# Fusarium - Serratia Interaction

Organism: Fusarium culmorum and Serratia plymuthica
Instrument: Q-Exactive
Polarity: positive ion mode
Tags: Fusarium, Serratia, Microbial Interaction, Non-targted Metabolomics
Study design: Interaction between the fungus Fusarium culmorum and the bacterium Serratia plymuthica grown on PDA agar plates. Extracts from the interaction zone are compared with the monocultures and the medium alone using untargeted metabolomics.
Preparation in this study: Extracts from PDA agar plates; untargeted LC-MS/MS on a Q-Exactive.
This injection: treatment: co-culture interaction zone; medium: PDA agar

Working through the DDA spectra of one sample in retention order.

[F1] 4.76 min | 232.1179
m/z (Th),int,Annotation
148.0605,100,C5H10NO4+
130.0499,93,C5H8NO3+
144.1020,62,C7H14NO2+
232.1161,42,precursor
102.0550,32,C4H8NO2+
84.0446,30,C4H6NO+
100.0758,21,C5H10NO+
126.0914,21,C7H12NO+
88.0758,20,C4H10NO+
112.0757,20,C6H10NO+
Call: The ion is C10H18NO5+. Another ion of the same compound would help confirm this.

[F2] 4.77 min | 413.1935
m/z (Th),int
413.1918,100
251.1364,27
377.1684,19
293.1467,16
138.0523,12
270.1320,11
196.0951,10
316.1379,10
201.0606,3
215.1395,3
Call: No confident match or formula.

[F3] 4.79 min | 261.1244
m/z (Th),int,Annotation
261.1234,100,precursor
243.1130,48,C14H15N2O2+
201.1022,42,C12H13N2O+
197.1286,38,
149.0709,15,C8H9N2O+
188.0709,7,C11H10NO2+
169.1336,4,
170.0603,3,C11H8NO+
86.0966,2,
145.0763,1,
Call: Ion C14H17N2O3+, likely [M+H]+ of C14H16N2O3; structure open.

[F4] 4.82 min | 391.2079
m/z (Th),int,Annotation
307.1649,100,C16H23N2O4+
355.1867,97,C17H27N2O6+
230.1388,76,C11H20NO4+
116.0706,26,C5H10NO2+
373.1972,25,C17H29N2O7+
164.1071,20,C10H14NO+
229.1549,18,C11H21N2O3+
212.1284,13,C11H18NO3+
391.2084,11,precursor
86.0966,10,C5H12N+
Call: Ion C17H31N2O8+, likely [M+H]+ of C17H30N2O8; structure open.
Structure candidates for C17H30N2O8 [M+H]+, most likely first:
  0.15 CC(C)CC(NCC(=O)C(O)C(O)C(O)CO)C(=O)N1CCCC1C(=O)O (in silico)
  0.85 something else

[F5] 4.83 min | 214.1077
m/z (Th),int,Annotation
112.0758,100,C6H10NO+
85.0286,46,C4H5O2+
168.1020,13,C9H14NO2+
196.0968,11,C10H14NO3+
152.0707,8,C8H10NO2+
141.0003,5,
103.0391,5,C4H7O3+
110.0601,4,C6H8NO+
214.1076,4,precursor
154.0865,3,
Call: The ion is C10H16NO4+.

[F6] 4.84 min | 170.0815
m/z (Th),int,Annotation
170.0813,100,precursor
152.0708,17,C8H10NO2+
110.0601,17,C6H8NO+
128.0707,9,C6H10NO2+
111.0442,5,C6H7O2+
96.0444,5,C5H6NO+
128.9508,3,
111.0677,2,
146.9618,2,
82.0652,2,C5H8N+
Call: The ion is C8H12NO3+.

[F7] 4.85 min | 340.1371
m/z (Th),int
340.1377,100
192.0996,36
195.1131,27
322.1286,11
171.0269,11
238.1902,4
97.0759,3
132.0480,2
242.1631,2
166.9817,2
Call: Not annotated.

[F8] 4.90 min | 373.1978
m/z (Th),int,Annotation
373.1972,100,precursor
211.1442,32,C11H19N2O2+
283.1649,11,C14H23N2O4+
97.0760,2,C5H9N2+
355.1873,1,C17H27N2O6+
230.1387,1,C11H20NO4+
307.1658,1,
313.1754,1,
116.0703,1,
86.0964,1,
Call: The ion is C17H29N2O7+. Another ion of the same compound would help confirm this.

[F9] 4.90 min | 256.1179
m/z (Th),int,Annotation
238.1076,100,C12H16NO4+
256.1175,56,precursor
210.1125,44,C11H16NO3+
124.0393,28,C6H6NO2+
192.1018,28,C11H14NO2+
232.9282,15,
168.1018,9,C9H14NO2+
164.0707,6,C9H10NO2+
233.0342,4,
84.9597,4,
Call: Ion C12H18NO5+, likely [M+H]+ of C12H17NO5; structure open. Class: Carboxylic acids and derivatives.

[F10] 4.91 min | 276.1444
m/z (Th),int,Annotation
230.1389,100,C11H20NO4+
88.0394,61,C3H6NO2+
144.1020,28,C7H14NO2+
98.0965,21,C6H12N+
276.1454,12,precursor
87.0443,7,C4H7O2+
111.0442,3,
Call: Ion C12H22NO6+, likely [M+H]+ of C12H21NO6; structure open.

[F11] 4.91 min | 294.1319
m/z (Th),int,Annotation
248.1281,100,C14H18NO3+
294.1341,41,precursor
230.1178,29,C14H16NO2+
120.0811,22,C8H10N+
276.1198,18,
97.0284,17,C5H5O2+
170.0965,12,C12H12N+
271.0605,11,
119.0731,11,C8H9N+•
202.1224,9,C13H16NO+
Call: Ion C15H20NO5+, likely [M+H]+ of C15H19NO5; structure open. Class: Carboxylic acids and derivatives.

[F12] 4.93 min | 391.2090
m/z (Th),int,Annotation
307.1651,100,C16H23N2O4+
355.1868,84,C17H27N2O6+
230.1389,69,C11H20NO4+
373.1974,22,C17H29N2O7+
116.0707,22,C5H10NO2+
164.1071,21,C10H14NO+
229.1551,14,C11H21N2O3+
212.1283,12,C11H18NO3+
86.0966,10,C5H12N+
391.2072,9,precursor
Call: Ion C17H31N2O8+, likely [M+H]+ of C17H30N2O8; structure open. Class: Carboxylic acids and derivatives.
Structure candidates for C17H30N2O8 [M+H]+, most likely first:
  0.15 CC(C)CC(NCC(=O)C(O)C(O)C(O)CO)C(=O)N1CCCC1C(=O)O (in silico)
  0.85 something else

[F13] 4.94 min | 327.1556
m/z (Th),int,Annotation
309.1442,100,C15H21N2O5+
327.1563,71,precursor
211.1078,38,C10H15N2O3+
175.0869,16,C10H11N2O+
99.0440,13,C5H7O2+
139.0867,11,C7H11N2O+
193.0975,11,C10H13N2O2+
237.1239,11,C12H17N2O3+
195.1131,11,C10H15N2O2+
97.0761,10,C5H9N2+
Call: The ion is C15H23N2O6+.

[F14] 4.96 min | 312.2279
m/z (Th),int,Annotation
312.2278,100,precursor
225.1600,40,C12H21N2O2+
197.1649,13,C11H21N2O+
294.2173,9,C16H28N3O2+
141.1022,9,C7H13N2O+
84.0810,9,C5H10N+
169.0974,4,C8H13N2O2+
86.0965,4,C5H12N+
113.1073,3,C6H13N2+
195.1491,3,C11H19N2O+
Call: Best ion formula, uncertain: C16H30N3O3+.

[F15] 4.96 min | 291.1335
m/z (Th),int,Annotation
291.1337,100,precursor
130.0652,42,C9H8N+
245.1284,24,C14H17N2O2+
205.0970,14,C11H13N2O2+
158.0602,8,C10H8NO+
176.0711,6,C10H10NO2+
273.1243,6,C15H17N2O3+
116.0706,5,C5H10NO2+
87.0679,4,
227.1180,3,C14H15N2O+
Call: Ion C15H19N2O4+, likely [M+H]+ of C15H18N2O4; structure open. Class: Carboxylic acids and derivatives.

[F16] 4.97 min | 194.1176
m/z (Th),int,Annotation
194.1178,100,precursor
135.0441,52,C8H7O2+
152.0708,13,C8H10NO2+
134.0600,10,C8H8NO+
107.0493,6,C7H7O+
177.1384,2,
148.0758,1,
Call: The ion is C11H16NO2+.
Structure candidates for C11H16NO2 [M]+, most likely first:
  0.30 (4-carboxyphenyl)methyl-trimethylazanium, C[N+](C)(C)Cc1ccc(C(=O)O)cc1
  0.70 something else

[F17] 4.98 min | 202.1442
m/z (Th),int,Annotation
158.1177,100,C8H16NO2+
156.1385,57,C9H18NO+
140.1070,15,C8H14NO+
98.0965,14,C6H12N+
86.0603,14,C4H8NO+
202.1443,12,precursor
87.0680,10,
170.0812,7,
88.0757,4,
98.0601,3,
Call: Ion C10H20NO3+, likely [M+H]+ of C10H19NO3; structure open.
Structure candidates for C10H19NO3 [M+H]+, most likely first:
  0.13 CC(=O)C(C)NC(CC(C)C)C(=O)O (in silico)
  0.87 something else

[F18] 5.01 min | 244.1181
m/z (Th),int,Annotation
244.1182,100,precursor
208.0970,65,C11H14NO3+
212.0920,46,C10H14NO4+
115.0391,33,C5H7O3+
226.0172,29,
226.1080,25,C11H16NO4+
100.0758,21,C5H10NO+
112.0759,17,C6H10NO+
198.1128,12,C10H16NO3+
129.9957,10,
Call: The ion is C11H18NO5+.

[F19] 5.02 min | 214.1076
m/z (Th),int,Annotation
112.0757,100,C6H10NO+
85.0286,49,C4H5O2+
152.0707,11,C8H10NO2+
110.0601,6,C6H8NO+
170.0811,4,C8H12NO3+
103.0390,4,C4H7O3+
196.0971,4,
214.1079,3,precursor
Call: The ion is C10H16NO4+.

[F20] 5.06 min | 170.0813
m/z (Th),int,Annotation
170.0814,100,precursor
152.0707,70,C8H10NO2+
110.0601,52,C6H8NO+
128.0705,11,C6H10NO2+
128.9509,6,
111.0441,6,C6H7O2+
124.0759,5,C7H10NO+
146.9616,5,
129.0545,4,C6H9O3+
111.0678,2,
Call: The ion is C8H12NO3+.

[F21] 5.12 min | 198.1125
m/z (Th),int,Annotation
198.1126,100,precursor
127.0629,32,
180.1021,30,C10H14NO2+
156.1022,22,C8H14NO2+
138.0914,20,C8H12NO+
152.1072,16,C9H14NO+
110.0603,10,C6H8NO+
180.0661,8,
110.0965,6,C7H12N+
170.1178,6,C9H16NO2+
Call: The ion is C10H16NO3+.

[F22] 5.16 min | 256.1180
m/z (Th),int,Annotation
256.1181,100,precursor
238.1077,72,C12H16NO4+
210.1125,31,C11H16NO3+
128.0707,24,C6H10NO2+
192.1021,17,C11H14NO2+
196.0967,17,C10H14NO3+
127.0628,14,
178.0861,14,C10H12NO2+
124.0395,14,C6H6NO2+
220.0966,12,C12H14NO3+
Call: Ion C12H18NO5+, likely [M+H]+ of C12H17NO5; structure open.

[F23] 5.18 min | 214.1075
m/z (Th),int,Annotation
170.0813,100,C8H12NO3+
152.0707,49,C8H10NO2+
110.0601,39,C6H8NO+
129.0546,32,C6H9O3+
111.0441,25,C6H7O2+
128.0706,12,C6H10NO2+
99.0441,10,C5H7O2+
196.0968,5,C10H14NO3+
124.0758,4,C7H10NO+
83.0493,4,
Call: The ion is C10H16NO4+.

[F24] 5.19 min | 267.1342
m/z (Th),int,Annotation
267.1339,100,precursor
151.0868,40,C8H11N2O+
99.0442,35,C5H7O2+
169.0973,33,C8H13N2O2+
109.0761,13,C6H9N2+
249.1234,7,C13H17N2O3+
167.1178,5,C9H15N2O+
195.1130,3,C10H15N2O2+
180.1017,2,C10H14NO2+
207.1128,2,C11H15N2O2+
Call: The ion is C13H19N2O4+.

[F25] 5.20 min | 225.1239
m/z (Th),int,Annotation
86.0966,100,C5H12N+
84.0446,69,C4H6NO+
197.1285,67,C10H17N2O2+
129.0659,53,C5H9N2O2+
225.1239,43,precursor
121.0649,28,C8H9O+
180.1020,24,C10H14NO2+
193.1337,16,
137.0711,11,C7H9N2O+
138.0914,9,C8H12NO+
Call: The ion is C11H17N2O3+.

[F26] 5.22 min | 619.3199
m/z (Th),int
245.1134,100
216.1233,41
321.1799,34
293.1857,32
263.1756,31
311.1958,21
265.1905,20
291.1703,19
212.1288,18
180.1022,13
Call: Unknown.

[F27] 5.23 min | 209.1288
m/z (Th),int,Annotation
111.0918,100,C6H11N2+
209.1286,76,precursor
99.0441,44,C5H7O2+
84.9598,4,
Call: The ion is C11H17N2O2+.

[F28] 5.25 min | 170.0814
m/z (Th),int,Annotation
170.0816,100,precursor
111.0441,37,C6H7O2+
110.0601,36,C6H8NO+
152.0709,28,C8H10NO2+
128.0706,18,C6H10NO2+
129.0547,14,C6H9O3+
83.0494,12,C5H7O+
124.0759,10,C7H10NO+
128.9509,7,
146.9615,6,
Call: The ion is C8H12NO3+.

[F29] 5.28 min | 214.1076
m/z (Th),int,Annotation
170.0813,100,C8H12NO3+
110.0601,37,C6H8NO+
152.0707,35,C8H10NO2+
129.0546,34,C6H9O3+
111.0441,26,C6H7O2+
99.0441,14,C5H7O2+
128.0706,11,C6H10NO2+
196.0968,9,C10H14NO3+
214.1074,6,precursor
154.0864,5,C8H12NO2+
Call: The ion is C10H16NO4+.

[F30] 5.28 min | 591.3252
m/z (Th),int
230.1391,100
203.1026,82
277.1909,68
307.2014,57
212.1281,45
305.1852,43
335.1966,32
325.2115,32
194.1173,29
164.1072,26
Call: Unassigned.
